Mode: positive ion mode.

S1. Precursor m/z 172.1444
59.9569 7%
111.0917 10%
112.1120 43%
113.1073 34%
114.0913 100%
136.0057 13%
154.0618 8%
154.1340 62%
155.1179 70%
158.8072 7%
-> C8H18N3O+; most likely C8H17N3O as [M+H]+. No structure assigned. RT = 1538 s.
Fragment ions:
  m/z 111.0917 C6H11N2+ (C2H7NO lost)
  m/z 112.1120 C7H14N+ (CH4N2O lost)
  m/z 113.1073 C6H13N2+ (C2H5NO lost)
  m/z 114.0913 C6H12NO+ (C2H6N2 lost)
  m/z 154.1340 C8H16N3+ (H2O lost)
  m/z 155.1179 C8H15N2O+ (NH3 lost)
Chance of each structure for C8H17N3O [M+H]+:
  CC(=N)NCCCCNC(C)=O (in silico), p=0.12
  2-(6-oxoheptyl)guanidine, CC(=O)CCCCCN=C(N)N, p=0.03
  other, p=0.85

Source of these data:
Source given for the study: environmental samples
Acquired on: LTQ Orbitrap Velos Pro
Preparation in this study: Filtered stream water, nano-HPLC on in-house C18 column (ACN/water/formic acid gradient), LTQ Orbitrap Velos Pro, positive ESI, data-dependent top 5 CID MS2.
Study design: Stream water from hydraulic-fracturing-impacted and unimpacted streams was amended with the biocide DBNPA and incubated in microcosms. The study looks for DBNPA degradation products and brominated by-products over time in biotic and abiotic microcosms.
Time: day 7
Setting: Laurel stream
Treatment: DBNPA biocide
Health: hydraulic fracturing impacted
Microcosm type: abiotic
Material: stream water
Project: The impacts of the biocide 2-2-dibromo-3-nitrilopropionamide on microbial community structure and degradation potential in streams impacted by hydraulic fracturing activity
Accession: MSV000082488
